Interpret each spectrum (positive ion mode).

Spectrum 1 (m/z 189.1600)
M, 4 to 15%: m/z 70.0654 [C4H8N+ loss of C5H13NO2],84.0445 [C4H6NO+ loss of C5H15NO],86.0601 [C4H8NO+ loss of C5H13NO],88.0393 [C3H6NO2+ loss of C6H15N],102.0550 [C4H8NO2+ loss of C5H13N],127.0867 [C6H11N2O+ loss of C3H10O],131.0898,132.0658,147.0252,173.0923
S, 15 to 50%: m/z 70.0290 [C3H4NO+ loss of C6H17NO],74.0239 [C2H4NO2+ loss of C7H17N],74.0603 [C3H8NO+ loss of C6H13NO],76.0395 [C2H6NO2+ loss of C7H15N],126.0915 [C7H12NO+ loss of C2H9NO],145.0609,189.1599 [C9H21N2O2+ precursor]
VS, over 50%: m/z 60.0812 [C3H10N+ loss of C6H11NO2],72.0810 [C4H10N+ loss of C5H11NO2],84.0809 [C5H10N+ loss of C4H11NO2],130.0501,130.0865 [C6H12NO2+ loss of C3H9N]
Assignment: Ion formula C9H21N2O2+; adduct and structure open. Confidence 1.00. Eluted at 0.2 min.

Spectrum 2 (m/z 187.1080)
W, up to 4%: m/z 74.0602,83.0241,84.0445,114.0662,124.0370,128.0707,130.0501,140.0822,142.0865,144.0144,171.1493
M, 4 to 15%: m/z 60.0812 [C3H10N+ loss of C5H5NO3],71.0687,72.0810 [C4H10N+ loss of C4H5NO3],84.0808 [C5H10N+ loss of C3H5NO3],100.0393 [C4H6NO2+ loss of C4H9NO],100.0757 [C5H10NO+ loss of C3H5NO2],116.0707 [C5H10NO2+ loss of C3H5NO],126.0915 [C7H12NO+ loss of CH3NO2],130.0865 [C6H12NO2+ loss of C2H3NO]
S, 15 to 50%: m/z 187.1080 [C8H15N2O3+ precursor]
VS, over 50%: m/z 70.0654 [C4H8N+ loss of C4H7NO3]
Assignment: Ion C8H15N2O3+, likely [M+H]+ of C8H14N2O3; structure open. Confidence 0.92. Eluted at 0.3 min.
Chance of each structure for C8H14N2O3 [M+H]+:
- Alanyl-proline, CC(N)C(=O)N1CCCC1C(=O)O: 48%
- H-pro-ala-oh, CC(NC(=O)C1CCCN1)C(=O)O: 5%
- other: 47%

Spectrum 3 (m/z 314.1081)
M, 4 to 15%: m/z 71.0130 [C3H3O2+],81.0336 [C5H5O+],84.0809,91.0389 [C3H7O3+],128.0425,129.0548 [C6H9O3+ loss of C4H11NO7],135.0290 [C4H7O5+ loss of C6H13NO5],146.0532,243.0497 [C10H11O7+ loss of H9NO3]
S, 15 to 50%: m/z 69.0338 [C4H5O+],72.0810,99.0441 [C5H7O2+],118.0863,152.0568,261.0604 [C10H13O8+ loss of 2 H2O + NH3],279.0709 [C10H15O9+ loss of H2O + NH3]
VS, over 50%: m/z 85.0285 [C4H5O2+],89.0233 [C3H5O3+],97.0285 [C5H5O2+],109.0285 [C6H5O2+],127.0392 [C6H7O3+ loss of C4H13NO7],145.0497 [C6H9O4+ loss of C4H11NO6]
Assignment: Ion formula C10H20NO10+; adduct and structure open. Confidence 1.00. Eluted at 0.3 min.

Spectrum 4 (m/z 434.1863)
S, 15 to 50%: m/z 57.0339 [C3H5O+],61.0288 [C2H5O2+],70.0654,73.0286 [C3H5O2+],75.0442 [C3H7O2+],84.0809,97.0285 [C5H5O2+],110.0714,116.0707,127.0392 [C6H7O3+],130.0501,175.1193,189.0873,217.1182,238.0710 [C11H12NO5+ loss of C4H20O8],255.1076 [C9H19O8+ loss of C6H13NO5],255.1335
VS, over 50%: m/z 85.0285 [C4H5O2+],91.0390 [C3H7O3+],93.0547 [C3H9O3+],145.0497 [C6H9O4+],163.0601 [C6H11O5+]
Assignment: Ion formula C15H32NO13+; adduct and structure open. Likely class: Glycerolipids. Confidence 0.99. Eluted at 0.3 min.

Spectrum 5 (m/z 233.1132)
M, 4 to 15%: m/z 73.0844,127.0867 [C6H11N2O+ loss of C3H6O4],138.0527,142.0864 [C7H12NO2+ loss of C2H5NO3],162.1025,169.0972 [C8H13N2O2+ loss of CH2O2 + H2O],170.0811 [C8H12NO3+ loss of CH5NO2],173.0921 [C7H13N2O3+ loss of C2H4O2],188.1114,198.0763 [C9H12NO4+ loss of H2O + NH3],215.1026 [C9H15N2O4+ loss of H2O],216.0542
S, 15 to 50%: m/z 70.0290 [C3H4NO+ loss of C6H13NO4],74.0239 [C2H4NO2+ loss of C7H13NO3],86.0965 [C5H12N+ loss of C4H5NO5],88.0393 [C3H6NO2+ loss of C6H11NO3],141.1024 [C7H13N2O+ loss of C2H4O4],152.0707 [C8H10NO2+ loss of CH7NO3],233.1131 [C9H17N2O5+ precursor]
VS, over 50%: m/z 72.0810 [C4H10N+ loss of C5H7NO5],118.0863 [C5H12NO2+ loss of C4H5NO3],187.1080 [C8H15N2O3+ loss of CH2O2]
Assignment: Ion C9H17N2O5+, likely [M+H]+ of C9H16N2O5; structure open. Confidence 0.98. Eluted at 0.4 min.
Chance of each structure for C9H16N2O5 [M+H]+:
- CC(C)C(NC(=O)CC(N)C(=O)O)C(=O)O: 46%
- Aspartyl-Valine, CC(C)C(NC(=O)C(N)CC(=O)O)C(=O)O: 17%
- other: 37%

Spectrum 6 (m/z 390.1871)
W, up to 4%: m/z 87.0999,116.0708,137.0461,272.1240
M, 4 to 15%: m/z 57.0703 [C4H9+],70.0654 [C4H8N+],71.0858 [C5H11+],84.0445 [C4H6NO+],84.0809 [C5H10N+],110.0714 [C5H8N3+],129.1024 [C6H13N2O+],130.0501 [C5H8NO3+],133.1055,148.0607 [C5H10NO4+],156.0767 [C6H10N3O2+],167.0340 [C8H7O4+],241.0822 [C10H13N2O5+ loss of C6H15NO3],259.0922 [C10H15N2O6+ loss of C6H13NO2]
S, 15 to 50%: m/z 72.0810 [C4H10N+]
VS, over 50%: m/z 86.0965 [C5H12N+],132.1022 [C6H14NO2+],149.0235 [C8H5O3+]
Assignment: Ion C16H28N3O8+, likely [M+H]+ of C16H27N3O8; structure open. Likely class: Carboxylic acids and derivatives. Confidence 0.95. Eluted at 0.4 min.
Chance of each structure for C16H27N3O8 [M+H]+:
- CC(C)CC(NC(=O)CCC(N)C(=O)O)C(=O)NC(CCC(=O)O)C(=O)O: 23%
- CC(C)CC(NC(=O)CCC(NC(=O)CCC(N)C(=O)O)C(=O)O)C(=O)O (in silico): 16%
- other: 61%

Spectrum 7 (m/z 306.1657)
W, up to 4%: m/z 87.0998,106.0499,116.0706,143.0816,159.1127,161.0920,164.1070,189.0872,210.1126,219.1341,244.1176,262.1283,288.1552,290.1233
M, 4 to 15%: m/z 60.0448 [C2H6NO+],87.0553 [C3H7N2O+],128.1071 [C7H14NO+ loss of C5H10N2O5],174.1319,272.1127
S, 15 to 50%: m/z 86.0965 [C5H12N+],201.1236 [C9H17N2O3+ loss of C3H7NO3]
VS, over 50%: m/z 173.1286 [C8H17N2O2+ loss of C4H7NO4]
Assignment: Ion C12H24N3O6+, likely [M+H]+ of C12H23N3O6; structure open. Confidence 0.97. Eluted at 0.4 min.
Chance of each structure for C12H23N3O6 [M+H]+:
- Ser-Leu-Ser, CC(C)CC(NC(=O)C(N)CO)C(=O)NC(CO)C(=O)O: 17%
- Leu-Ser-Ser, CC(C)CC(N)C(=O)NC(CO)C(=O)NC(CO)C(=O)O: 3%
- other: 80%

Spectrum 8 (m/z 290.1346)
M, 4 to 15%: m/z 85.0397 [C3H5N2O+],86.0964 [C5H12N+],99.0553 [C4H7N2O+ loss of C7H13NO5],145.0972 [C6H13N2O2+ loss of C5H7NO4],157.1336 [C8H17N2O+ loss of C3H3NO5],174.0388 [C6H8NO5+ loss of C5H12N2O],175.0016,209.0922 [C10H13N2O3+ loss of CH7NO3],272.1245 [C11H18N3O5+ loss of H2O]
S, 15 to 50%: m/z 70.0290 [C3H4NO+],88.0393 [C3H6NO2+],127.0503 [C5H7N2O2+ loss of C6H13NO4],129.1024 [C6H13N2O+ loss of C5H7NO5],136.0621,145.0609 [C5H9N2O3+ loss of C6H11NO3],152.0569,173.0558 [C6H9N2O4+ loss of C5H11NO2],175.0228,175.1079 [C7H15N2O3+ loss of C4H5NO3]
VS, over 50%: m/z 72.0810 [C4H10N+],118.0864 [C5H12NO2+ loss of C6H8N2O4],226.1186 [C10H16N3O3+ loss of CH2O2 + H2O]
Assignment: Ion C11H20N3O6+, likely [M+H]+ of C11H19N3O6; structure open. Likely class: Polypeptides. Confidence 0.97. Eluted at 0.4 min.
Chance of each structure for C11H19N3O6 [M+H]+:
- Asp-Gly-Val, CC(C)C(NC(=O)CNC(=O)C(N)CC(=O)O)C(=O)O: 43%
- other: 57%

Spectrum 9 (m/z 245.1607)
W, up to 4%: m/z 72.0810,84.0444,84.0808,87.0998,112.0870,113.0711,181.0972,227.1024
M, 4 to 15%: m/z 86.0601 [C4H8NO+ loss of C6H13N3O2],115.0866 [C5H11N2O+ loss of C5H10N2O2],116.0707 [C5H10NO2+ loss of C5H11N3O],133.0690,158.0924 [C6H12N3O2+ loss of C4H9NO],175.1191 [C6H15N4O2+ loss of C4H6O],185.1287 [C9H17N2O2+ loss of CH4N2O],186.1126 [C9H16NO3+ loss of CH5N3],202.1090,228.1340 [C10H18N3O3+ loss of NH3]
S, 15 to 50%: m/z 70.0654 [C4H8N+ loss of C6H13N3O3],245.1607 [C10H21N4O3+ precursor]
VS, over 50%: m/z 86.0965 [C5H12N+ loss of C5H9N3O3],132.0657 [C5H10NO3+ loss of C5H11N3]
Assignment: Ion C10H21N4O3+, likely [M+H]+ of C10H20N4O3; structure open. Likely class: Carboxylic acids and derivatives. Confidence 0.85. Eluted at 0.4 min.

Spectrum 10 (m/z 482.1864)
M, 4 to 15%: m/z 72.0810,81.0337 [C5H5O+],84.0808,86.0963,116.0707,120.0809,136.0757,155.1177,156.0767,163.0601 [C6H11O5+],183.1129,207.0658 [C11H11O4+],215.1391,217.1539,267.1326
S, 15 to 50%: m/z 70.0653,97.0283 [C5H5O2+],127.0392 [C6H7O3+],145.0495 [C6H9O4+]
VS, over 50%: m/z 85.0284 [C4H5O2+],109.0285 [C6H5O2+],141.0549 [C7H9O3+]
Assignment: Ion formula C19H32NO13+; adduct and structure open. Confidence 1.00. Eluted at 0.5 min.

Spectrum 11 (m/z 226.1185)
W, up to 4%: m/z 71.0689,90.9768,91.8913,112.0509,156.0771,167.0707,167.0815,180.0657,181.1338,204.0185,208.0972,209.1288
M, 4 to 15%: m/z 84.0445 [C4H6NO+ loss of C6H10N2O2],84.0808 [C5H10N+ loss of C5H6N2O3],110.0713 [C5H8N3+ loss of C5H8O3],114.0665 [C4H8N3O+ loss of C6H8O2],116.0708 [C5H10NO2+ loss of C5H6N2O],210.0958,226.1189 [C10H16N3O3+ precursor]
S, 15 to 50%: m/z 181.0972 [C9H13N2O2+ loss of CH3NO]
VS, over 50%: m/z 70.0654 [C4H8N+ loss of C6H8N2O3],209.0923 [C10H13N2O3+ loss of NH3]
Assignment: Ion formula C10H16N3O3+; adduct and structure open. Likely class: Carboxylic acids and derivatives. Possibly formed in the source. Confidence 0.97. Eluted at 0.5 min.

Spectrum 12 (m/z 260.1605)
W, up to 4%: m/z 72.0810,84.0809,87.0998,133.1053,141.0660 [C6H9N2O2+ loss of C5H13NO2],169.1336 [C9H17N2O+ loss of C2H5NO3],214.1078
M, 4 to 15%: m/z 101.0709 [C4H9N2O+ loss of C7H13NO3],102.0549 [C4H8NO2+ loss of C7H14N2O2],143.1181,196.1445,198.1322,225.1233,244.1373
S, 15 to 50%: m/z 83.0604 [C4H7N2+ loss of C7H15NO4],84.0444 [C4H6NO+ loss of C7H16N2O3],129.0659 [C5H9N2O2+ loss of C6H13NO2]
VS, over 50%: m/z 86.0964 [C5H12N+ loss of C6H10N2O4],132.1021 [C6H14NO2+ loss of C5H8N2O2],197.1287 [C10H17N2O2+ loss of CH5NO2],242.1497 [C11H20N3O3+ loss of H2O],243.1338 [C11H19N2O4+ loss of NH3]
Assignment: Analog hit: gamma-Glutamylleucine | CC(C)CC(NC(=O)CCC(N)C(=O)O)C(=O)O | [M+H]+ | delta -0.9840 | +HN -O. Likely C11H21N3O4, observed as [M+H]+. Treat the relationship as a lead only. Eluted at 0.6 min.

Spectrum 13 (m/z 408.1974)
M, 4 to 15%: m/z 70.0654 [C4H8N+],84.0444 [C4H6NO+],97.0284 [C5H5O2+],130.0499 [C5H8NO3+],136.0759 [C8H10NO+],141.1025 [C7H13N2O+],229.1180 [C10H17N2O4+ loss of C6H13NO5],278.1498 [C14H20N3O3+ loss of C2H10O6],307.1288 [C15H19N2O5+ loss of CH11NO4],325.1585,372.1761 [C16H26N3O7+ loss of 2 H2O]
S, 15 to 50%: m/z 86.0964 [C5H12N+],120.0810 [C8H10N+],126.0551 [C6H8NO2+],144.0656 [C6H10NO3+],147.0765 [C5H11N2O3+],166.0862 [C9H12NO2+],187.1078 [C8H15N2O3+],212.0919 [C10H14NO4+ loss of C6H16N2O5],354.1657 [C16H24N3O6+ loss of 3 H2O]
VS, over 50%: m/z 96.0443 [C5H6NO+],324.1551 [C15H22N3O5+ loss of CH8O4]
Assignment: Ion C16H30N3O9+, likely [M+H]+ of C16H29N3O9; structure open. Confidence 0.97. Eluted at 0.6 min.

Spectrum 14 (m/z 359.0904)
W, up to 4%: m/z 61.0288,69.0337,71.0687,72.0810,97.0284,183.1494,215.1391,217.0356,228.1702
M, 4 to 15%: m/z 84.0808 [C5H10N+],91.0389 [C3H7O3+],117.0740,127.0392 [C6H7O3+],145.0497 [C6H9O4+],163.0601 [C6H11O5+ loss of C8H8N2O2S],216.0323 [C8H10NO4S+ loss of C6H9NO3],359.0913 [C14H19N2O7S+ precursor]
S, 15 to 50%: m/z 70.0654 [C4H8N+],85.0285 [C4H5O2+],129.1024 [C6H13N2O+],136.0759 [C8H10NO+]
VS, over 50%: m/z 116.0707 [C5H10NO2+]
Assignment: Ion C14H19N2O7S+, likely [M+H]+ of C14H18N2O7S; structure open. Likely class: Carboxylic acids and derivatives. Confidence 0.96. Eluted at 0.7 min.
Chance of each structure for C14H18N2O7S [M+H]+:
- NC(Cc1ccc(OS(=O)(=O)O)cc1)C(=O)N1CCCC1C(=O)O (in silico): 21%
- other: 79%

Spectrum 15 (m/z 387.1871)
W, up to 4%: m/z 74.0060,91.8916,93.0790,127.0502,127.0871,155.0813,173.0922,248.8765,313.1970,345.3999
M, 4 to 15%: m/z 71.0688,89.0598 [C4H9O2+],145.0612 [C5H9N2O3+],169.1337 [C9H17N2O+],216.1427,224.1025 [C10H14N3O3+ loss of C6H13NO4],252.0981 [C11H14N3O4+ loss of C5H13NO3],270.1089 [C11H16N3O5+ loss of C5H11NO2],323.1709 [C15H23N4O4+ loss of CH2O2 + H2O]
S, 15 to 50%: m/z 86.0965 [C5H12N+]
VS, over 50%: m/z 70.0653 [C4H8N+],215.1389 [C10H19N2O3+ loss of C6H8N2O4]
Assignment: Ion C16H27N4O7+, likely [M+H]+ of C16H26N4O7; structure open. Likely class: Polypeptides. Confidence 0.96. Eluted at 0.7 min.
Chance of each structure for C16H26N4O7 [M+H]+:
- CC(C)C(NC(=O)C1CCCN1C(=O)CNC(=O)C(N)CC(=O)O)C(=O)O (in silico): 19%
- other: 81%

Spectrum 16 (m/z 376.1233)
M, 4 to 15%: m/z 60.0449,84.0811,87.0556,110.0716,132.1021,137.0602 [C8H9O2+],155.1177,159.0768,166.0500 [C8H8NO3+],166.0584,177.0876,184.0694,216.1236 [C10H18NO4+ loss of C5H4O6],293.1495,341.1706
S, 15 to 50%: m/z 70.0655,86.0964,116.0707,173.1285,201.1237
VS, over 50%: m/z 165.0547 [C9H9O3+],183.0655 [C9H11O4+ loss of C6H11NO6]
Assignment: Ion formula C15H22NO10+; adduct and structure open. Likely class: Organooxygen compounds. Confidence 0.99. Eluted at 0.8 min.

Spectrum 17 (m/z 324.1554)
M, 4 to 15%: m/z 83.9062,84.0444 [C4H6NO+],84.0808 [C5H10N+],89.9397,97.0285 [C5H5O2+],127.0393 [C6H7O3+ loss of C9H15N3O2],145.1223 [C8H17O2+ loss of C7H5N3O3],160.9847,161.9460,162.0219,163.1331,206.0709 [C13H8N3+ loss of C2H14O5],231.1013 [C14H15O3+ loss of CH7N3O2],231.9475,264.0888,273.1122
S, 15 to 50%: m/z 85.0284 [C4H5O2+],181.0970 [C9H13N2O2+ loss of C6H9NO3],209.0923 [C10H13N2O3+ loss of C5H9NO2],303.0862
VS, over 50%: m/z 70.0654 [C4H8N+],116.0707 [C5H10NO2+]
Assignment: Ion C15H22N3O5+, likely [M+H]+ of C15H21N3O5; structure open. Confidence 0.92. Eluted at 0.8 min.
Chance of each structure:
- O=C1CCC(C(=O)N2CCCC2C(=O)N2CCCC2C(=O)O)N1 as [M+H]+ (in silico): 23%
- Glu-Pro-Pro, NC(CCC(=O)O)C(=O)N1CCCC1C(=O)N1CCCC1C(=O)O as [M+H-H2O]+: 5%
- other: 72%

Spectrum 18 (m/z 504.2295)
W, up to 4%: m/z 66.0259,67.0562,72.0811,125.9895,169.1341,175.0717,189.1245,230.8521,369.3783
M, 4 to 15%: m/z 60.0448 [C2H6NO+],101.0709 [C4H9N2O+],157.0609 [C6H9N2O3+],157.0972 [C7H13N2O2+],185.0557 [C7H9N2O4+],185.0923 [C8H13N2O3+],216.1425,272.0879 [C10H14N3O6+],284.1595,302.1712 [C13H24N3O5+]
VS, over 50%: m/z 70.0654 [C4H8N+],215.1389 [C10H19N2O3+]
Assignment: Ion C20H34N5O10+, likely [M+H]+ of C20H33N5O10; structure open. Likely class: Polypeptides. Confidence 0.99. Eluted at 0.8 min.
Chance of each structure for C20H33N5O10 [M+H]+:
- CC(C)C(NC(=O)C1CCCN1C(=O)C(CO)NC(=O)C(CC(=O)O)NC(=O)C(N)CO)C(=O)O (in silico): 19%
- other: 81%

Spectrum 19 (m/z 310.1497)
W, up to 4%: m/z 134.0416,149.1718
M, 4 to 15%: m/z 70.0654,82.0734,84.0807,110.0712,117.0910 [C6H13O2+ loss of C6H11NO6],120.0810,130.0654,142.0216,169.1339,207.1127,222.0215,225.1229,236.7494,275.1125 [C12H19O7+ loss of H2O + NH3],283.0367,292.7616
S, 15 to 50%: m/z 159.0288 [C6H7O5+ loss of C6H17NO3]
VS, over 50%: m/z 81.0700 [C6H9+],99.0804 [C6H11O+],141.0184 [C6H5O4+ loss of C6H19NO4]
Assignment: Ion C12H24NO8+, likely [M+NH4]+ of C12H20O8; structure open. Confidence 0.95. Eluted at 1.0 min.
Chance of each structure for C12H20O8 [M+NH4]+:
- O=C(O)C1OC(OC2CCCCC2O)C(O)C(O)C1O: 10%
- O=C(O)C1OC(OC2CCC(O)CC2)C(O)C(O)C1O (in silico): 4%
- other: 86%

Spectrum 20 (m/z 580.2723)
M, 4 to 15%: m/z 61.9019,62.0831,81.9556,84.0446 [C4H6NO+],91.8919,101.0710 [C4H9N2O+],113.9807,118.1305,162.0770,214.1265,292.0492,370.7802,521.0682,538.7152
S, 15 to 50%: m/z 70.0655 [C4H8N+],116.0708 [C5H10NO2+]
VS, over 50%: m/z 213.1234 [C10H17N2O3+]
Assignment: Ion C25H38N7O9+, likely [M+H]+ of C25H37N7O9; structure open. Likely class: Polypeptides. Confidence 0.93. Eluted at 1.1 min.
Chance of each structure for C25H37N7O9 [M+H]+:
- NC(=O)CCC(NC(=O)C1CCC(=O)N1)C(=O)NC(CCC(N)=O)C(=O)N1CCCC1C(=O)N1CCCC1C(=O)O (in silico): 23%
- other: 77%

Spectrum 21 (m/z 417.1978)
W, up to 4%: m/z 70.0654,133.0691,174.0593,217.1180,240.1345,245.1497,259.1487
M, 4 to 15%: m/z 86.0601 [C4H8NO+],87.0998,145.0609 [C5H9N2O3+],173.0558 [C6H9N2O4+],241.1182 [C11H17N2O4+ loss of C6H12N2O4],258.1447 [C11H20N3O4+ loss of C6H9NO4],286.1395 [C12H20N3O5+ loss of C5H9NO3]
VS, over 50%: m/z 86.0965 [C5H12N+],132.0657 [C5H10NO3+]
Assignment: Ion C17H29N4O8+, likely [M+H]+ of C17H28N4O8; structure open. Confidence 1.00. Eluted at 1.1 min.
Chance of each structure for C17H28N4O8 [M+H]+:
- CCC(C)C(NC(=O)C(CC(=O)O)NC(=O)CN)C(=O)N1CC(O)CC1C(=O)O (in silico): 7%
- CC(C)CC(NC(=O)CNC(=O)C(N)CC(=O)O)C(=O)N1CC(O)CC1C(=O)O (in silico): 7%
- CCC(C)C(NC(=O)CNC(=O)C(N)CC(=O)O)C(=O)N1CC(O)CC1C(=O)O (in silico): 4%
- other: 82%

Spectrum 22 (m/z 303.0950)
W, up to 4%: m/z 92.8697
M, 4 to 15%: m/z 69.0703 [C5H9+],69.9346,72.0811 [C4H10N+],84.9602,85.0286 [C4H5O2+],111.1170,159.1128,187.1084,187.1448,189.1239,199.1815,205.1185,231.1851,253.8807,258.0737 [C12H13NNaO4+ loss of CH3NO],286.0687 [C13H13NNaO5+ loss of NH3]
S, 15 to 50%: m/z 86.0965 [C5H12N+],90.9767,156.0268 [C4H7NNaO4+ loss of C9H9NO],188.0685 [C9H11NNaO2+ loss of C4H5NO3]
VS, over 50%: m/z 303.0951 [C13H16N2NaO5+ precursor]
Assignment: Ion C13H16N2NaO5+, likely [M+Na]+ of C13H16N2O5; structure open. Confidence 0.96. Eluted at 1.2 min.
Chance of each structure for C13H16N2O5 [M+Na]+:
- beta-aspartyl-phenylalanine, NC(CC(=O)NC(Cc1ccccc1)C(=O)O)C(=O)O: 6%
- Asp-Phe, NC(CC(=O)O)C(=O)NC(Cc1ccccc1)C(=O)O: 5%
- other: 89%

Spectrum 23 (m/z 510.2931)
M, 4 to 15%: m/z 71.0686,72.0810 [C4H10N+],91.8905,167.1185 [C9H15N2O+],183.9491,195.1129 [C10H15N2O2+],257.0287,301.1583,309.0765,379.8330,397.2073 [C18H29N4O6+ loss of C6H11NO],456.6678,481.5541,495.8530
S, 15 to 50%: m/z 86.0964 [C5H12N+],98.0600 [C5H8NO+],126.0552 [C6H8NO2+],183.1494 [C10H19N2O+],203.1031 [C8H15N2O4+],211.1443 [C11H19N2O2+],300.1549 [C13H22N3O5+]
VS, over 50%: m/z 70.0654 [C4H8N+]
Assignment: Ion C24H40N5O7+, likely [M+H]+ of C24H39N5O7; structure open. Likely class: Polypeptides. Confidence 0.92. Eluted at 1.3 min.

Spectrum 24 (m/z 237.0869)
M, 4 to 15%: m/z 55.9349,87.0442 [C4H7O2+ loss of C7H6N2O2],89.0344 [C2H5N2O2+ loss of C9H8O2],89.0598 [C4H9O2+ loss of C7H4N2O2],99.0676,122.0242 [C6H4NO2+ loss of C5H9NO2],131.0494 [C9H7O+ loss of C2H6N2O3],146.0601 [C9H8NO+ loss of C2H5NO3],147.0921 [C9H11N2+ loss of C2H2O4],174.0550 [C10H8NO2+ loss of CH5NO2],183.9127,192.0849,201.9229
S, 15 to 50%: m/z 103.0542 [C8H7+ loss of C3H6N2O4],120.0810 [C8H10N+ loss of C3H3NO4],130.0653 [C9H8N+ loss of C2H5NO4],213.9231
VS, over 50%: m/z 90.9766,191.0816 [C10H11N2O2+ loss of CH2O2],237.0870 [C11H13N2O4+ precursor]
Assignment: Ion C11H13N2O4+, likely [M+H]+ of C11H12N2O4; structure open. Likely class: Carboxylic acids and derivatives. Confidence 0.95. Eluted at 1.3 min.
Chance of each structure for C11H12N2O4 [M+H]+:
- N=C(NC(Cc1ccccc1)C(=O)O)C(=O)O (in silico): 14%
- O=C(O)C(Cc1ccccc1)N1C=C(O)ON1: 5%
- NC(=O)C(=O)NC(Cc1ccccc1)C(=O)O (in silico): 4%
- other: 77%

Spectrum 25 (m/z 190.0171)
W, up to 4%: m/z 59.0496,86.9898,105.0005,121.9663,128.0193,130.9993,131.9916,146.0072,149.9527,166.9877,167.9633,167.9771
M, 4 to 15%: m/z 58.9954 [C2H3S+ loss of C4H5NO4],105.9630,111.9852 [C4H2NOS+ loss of C2H6O3],145.0148
S, 15 to 50%: m/z 190.0170 [C6H8NO4S+ precursor]
VS, over 50%: m/z 129.9959 [C4H4NO2S+ loss of C2H4O2],144.0115 [C5H6NO2S+ loss of CH2O2]
Assignment: Ion C6H8NO4S+, likely [M+H]+ of C6H7NO4S; structure open. Confidence 0.94. Eluted at 1.4 min.
Chance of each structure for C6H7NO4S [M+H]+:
- COC(=O)C1=NC(C(=O)O)CS1 (in silico): 13%
- Lanthionine ketimine, O=C(O)C1=NC(C(=O)O)CSC1: 10%
- O=C(O)CC1N=C(C(=O)O)CS1: 9%
- other: 68%

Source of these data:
Organism: Homo sapiens
MS platform: Q Exactive
Study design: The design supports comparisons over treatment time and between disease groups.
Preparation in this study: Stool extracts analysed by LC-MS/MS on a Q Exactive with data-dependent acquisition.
Material: feces
Clinical group: Crohn's disease
Time: week 0
Project: Untargeted Metabolomics Samples UCSD
Tags: untargeted metabolomics, LCMS
